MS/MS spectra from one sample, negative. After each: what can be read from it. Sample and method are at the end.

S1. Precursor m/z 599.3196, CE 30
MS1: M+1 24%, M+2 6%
# Strong, 25-100%
283.2644 [C18H35O2-]; 152.9960 [C3H6O5P-]; 599.3205 [C27H52O12P- precursor]; 241.0121 [C6H10O8P-]
# Weak, 0-25%
315.0485 [C9H16O10P-]; 78.9592 [O3P-]; 223.0013 [C6H8O7P-]; 97.0320; 106.9557; 283.7306
Interpretation: lysophosphatidylinositol; LPI 18:0; C27H53O12P; [M-H]-. Elutes at 9.2 min.

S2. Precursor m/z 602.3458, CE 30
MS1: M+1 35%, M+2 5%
# Strong, 25-100%
303.2329
# Weak, 0-25%
528.3107; 224.0692; 59.0137 [C2H3O2-]; 78.9594 [O3P-]; 97.0277 [C3H6NaO2-]; 97.0328; 124.1484; 67.0317; 71.9759
Interpretation: The ion is C28H54NNaO9P-. This ion alone may not settle the call. (p = 0.90). Elutes at 9.3 min.

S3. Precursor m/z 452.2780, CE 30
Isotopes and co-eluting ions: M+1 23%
# Strong, 25-100%
255.2332 [C16H31O2-]
# Weak, 0-25%
452.2770 [C21H43NO7P- precursor]; 214.0483
Interpretation: lysophosphatidylethanolamine; LPE 16:0; C21H44NO7P; [M-H]-. The spectrum gives chain length, not branching or attachment site. Elutes at 9.3 min.

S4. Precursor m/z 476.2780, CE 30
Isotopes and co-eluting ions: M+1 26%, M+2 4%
# Strong, 25-100%
279.2329 [C18H31O2-]
# Weak, 0-25%
476.2782 [C23H43NO7P- precursor]; 196.0381 [C5H11NO5P-]; 78.9590; 140.0118; 214.0486
Interpretation: [M-H]- of LPE 18:2, C23H44NO7P (rule-based lipid annotation). Elutes at 9.4 min.

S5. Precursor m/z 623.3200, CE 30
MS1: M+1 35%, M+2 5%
# Strong, 25-100%
307.2641 [C20H35O2-]; 623.3193 [C29H52O12P- precursor]; 152.9959 [C3H6O5P-]; 241.0118 [C6H10O8P-]
# Weak, 0-25%
78.9591 [O3P-]; 315.0482 [C9H16O10P-]; 97.0282; 307.2964; 610.4744; 365.3389; 528.2725; 56.0762; 50.9144; 75.9292
Interpretation: LPI 20:2, C29H53O12P, [M-H]-; lysophosphatidylinositol by its class-specific fragments. Double-bond position and branching are not determined. Elutes at 9.4 min.

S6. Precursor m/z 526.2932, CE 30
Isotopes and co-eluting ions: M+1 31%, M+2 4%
# Strong, 25-100%
329.2487 [C22H33O2-]
# Weak, 0-25%
285.2590 [C21H33-]; 526.2922 [C27H45NO7P- precursor]; 214.0493 [C5H13NO6P-]; 196.0384; 78.9590; 140.0116; 227.2019; 59.0137
Interpretation: Fragments are those of a lysophosphatidylethanolamine. Mass fits LPE 22:5, C27H46NO7P, as [M-H]-. Elutes at 9.4 min.

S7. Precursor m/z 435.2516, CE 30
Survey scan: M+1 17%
# Strong, 25-100%
152.9959 [C3H6O5P-]
# Weak, 0-25%
78.9590 [O3P-]; 435.2514 [C21H40O7P- precursor]; 72.0300; 255.2329; 171.0063 [C3H8O6P-]; 96.9697 [H2O4P-]; 97.0305
Interpretation: LPA 18:1, C21H41O7P, [M-H]- (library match). Elutes at 9.4 min.

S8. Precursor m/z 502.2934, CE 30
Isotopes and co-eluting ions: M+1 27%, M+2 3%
# Strong, 25-100%
305.2488 [C20H33O2-]
# Weak, 0-25%
502.2942 [C25H45NO7P- precursor]; 196.0376; 214.0489; 78.9590; 140.0118
Interpretation: [M-H]- of LPE 20:3, C25H46NO7P (rule-based lipid annotation). Elutes at 9.5 min.

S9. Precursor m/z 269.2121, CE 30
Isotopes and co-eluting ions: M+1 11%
# Strong, 25-100%
269.2122 [C16H29O3- precursor]; 225.2227 [C15H29O- loss of CO2]
# Weak, 0-25%
59.0137 [C2H3O2-]; 71.0502 [C4H7O-]; 251.2019 [C16H27O2- loss of H2O]; 197.1905 [C13H25O- loss of C3H4O2]; 97.0308
Interpretation: Likely formula C16H30O3 ([M-H]-, ion C16H29O3-). Class: Fatty Acyls. (p = 0.97). Elutes at 9.5 min.
Structure candidates for C16H30O3 [M-H]-, most likely first: 4-keto palmitic acid, CCCCCCCCCCCCC(=O)CCC(=O)O: 0.24; 14-oxohexadecanoic acid, CCC(=O)CCCCCCCCCCCCC(=O)O: 0.09; other: 0.67

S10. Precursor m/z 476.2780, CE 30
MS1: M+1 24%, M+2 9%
# Strong, 25-100%
279.2328 [C18H31O2-]
# Weak, 0-25%
476.2793 [C23H43NO7P- precursor]; 196.0380 [C5H11NO5P-]; 78.9592; 214.0489; 140.0118
Interpretation: LPE 18:2, C23H44NO7P, [M-H]-; lysophosphatidylethanolamine by its class-specific fragments. Elutes at 9.5 min.

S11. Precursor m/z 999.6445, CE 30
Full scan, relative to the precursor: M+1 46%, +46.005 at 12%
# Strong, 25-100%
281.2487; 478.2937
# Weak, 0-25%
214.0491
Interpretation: Unassigned. Elutes at 9.6 min.

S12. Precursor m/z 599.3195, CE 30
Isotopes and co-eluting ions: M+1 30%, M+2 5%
# Strong, 25-100%
283.2642 [C18H35O2-]; 599.3203 [C27H52O12P- precursor]; 152.9959 [C3H6O5P-]; 241.0119 [C6H10O8P-]
# Weak, 0-25%
315.0493; 78.9590 [O3P-]; 97.0322; 419.2579 [C21H40O6P-]; 96.9696
Interpretation: Level 3: LPI 18:0 | C27H53O12P | [M-H]-. Branching and the place of the chain on the backbone are not determined. Elutes at 9.6 min.

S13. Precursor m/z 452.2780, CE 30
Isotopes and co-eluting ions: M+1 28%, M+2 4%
# Strong, 25-100%
255.2330 [C16H31O2-]
# Weak, 0-25%
452.2780 [C21H43NO7P- precursor]; 196.0383 [C5H11NO5P-]; 78.9590; 97.0286; 140.0120
Interpretation: Fragments are those of a lysophosphatidylethanolamine. Mass fits LPE 16:0, C21H44NO7P, as [M-H]-. Elutes at 9.7 min.

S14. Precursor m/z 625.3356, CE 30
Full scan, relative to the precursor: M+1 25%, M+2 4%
# Strong, 25-100%
309.2799 [C20H37O2-]; 625.3371 [C29H54O12P- precursor]; 152.9957 [C3H6O5P-]; 241.0128
# Weak, 0-25%
78.9591 [O3P-]; 315.0492; 97.0325; 97.0261; 532.6020; 436.8580; 402.9278; 54.0073
Interpretation: Level 3: LPI 20:1 | C29H55O12P | [M-H]-. Elutes at 9.7 min.

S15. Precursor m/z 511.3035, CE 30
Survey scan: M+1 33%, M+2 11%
# Strong, 25-100%
283.2641 [C18H35O2-]
# Weak, 0-25%
511.3034 [C24H48O9P- precursor]; 152.9959 [C3H6O5P-]; 97.0310; 227.0327 [C6H12O7P-]; 78.9590 [O3P-]; 478.6602; 66.9692; 278.7167; 50.9292; 123.0610
Interpretation: Lipid: LPG 18:0 (C24H49O9P, [M-H]-). Elutes at 9.7 min.

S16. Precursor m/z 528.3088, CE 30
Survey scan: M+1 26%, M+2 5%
# Strong, 25-100%
331.2643 [C22H35O2-]
# Weak, 0-25%
214.0488 [C5H13NO6P-]; 528.3085 [C27H47NO7P- precursor]; 287.2735; 78.9591
Interpretation: Level 3: LPE 22:4 | C27H48NO7P | [M-H]-. Elutes at 9.7 min.

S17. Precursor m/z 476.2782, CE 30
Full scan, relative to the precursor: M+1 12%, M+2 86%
# Strong, 25-100%
279.2330 [C18H31O2-]
# Weak, 0-25%
476.2827 [C23H43NO7P- precursor]; 196.0378 [C5H11NO5P-]; 72.8848; 78.9591; 72.8807; 214.0483; 140.0120
Interpretation: Level 3: LPE 18:2 | C23H44NO7P | [M-H]-. Elutes at 9.8 min.

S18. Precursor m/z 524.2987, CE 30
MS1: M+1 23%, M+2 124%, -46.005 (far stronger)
# Strong, 25-100%
152.9959 [C3H6O5P-]; 437.2678 [C21H42O7P- loss of C3H5NO2]
# Weak, 0-25%
78.9590 [O3P-]; 327.2331; 97.0278; 283.2411; 96.9700; 171.0073 [C3H8O6P-]; 524.2992 [C24H47NO9P- precursor]; 283.2679; 97.0348
Interpretation: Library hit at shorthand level: LPS 18:0 | C24H48NO9P | [M-H]-. Elutes at 9.8 min.

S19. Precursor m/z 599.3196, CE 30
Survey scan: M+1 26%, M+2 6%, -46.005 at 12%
# Strong, 25-100%
283.2637 [C18H35O2-]; 599.3215 [C27H52O12P- precursor]; 152.9958 [C3H6O5P-]; 241.0118 [C6H10O8P-]; 315.0481 [C9H16O10P-]; 97.0327
# Weak, 0-25%
78.9591 [O3P-]; 97.0259; 419.2554 [C21H40O6P-]; 283.2314; 201.1622; 412.4203; 397.9819; 96.9699 [H2O4P-]
Interpretation: Fragments are those of a lysophosphatidylinositol. Mass fits LPI 18:0, C27H53O12P, as [M-H]-. Elutes at 9.8 min.

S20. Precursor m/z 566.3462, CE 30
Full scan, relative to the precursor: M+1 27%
# Strong, 25-100%
281.2487 [C18H33O2-]
# Weak, 0-25%
506.3256 [C25H49NO7P- loss of C2H4O2]; 97.0288 [C5H5O2-]; 240.0467; 55.9488; 407.2519; 174.0786; 63.9191
Interpretation: [M+HCOO]- of LPC 18:1, C26H52NO7P (rule-based lipid annotation). Elutes at 9.8 min.

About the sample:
Source: Mus musculus
Acquired on: Thermo Q Exactive Plus Orbitrap
Study design: Mouse N2A cells lacking Piezo1 were transfected with an empty tdTomato vector (mock), TMEM120A or TMEM120B. Lipid profiles were compared to test whether TMEM120A changes cellular lipid content, which could explain its inhibition of PIEZO2 channels.
Strain: N2A Piezo1 knockout cell line
Method: negative ionization, reversed phase lipidomics
Material: Neuro2A cells
Time: 48 hours after transfection
This injection: chromatography: Reversed phase; Agilent InfinityLab Poroshell 120 EC-C18 (100 x 3mm,2.7um)
Data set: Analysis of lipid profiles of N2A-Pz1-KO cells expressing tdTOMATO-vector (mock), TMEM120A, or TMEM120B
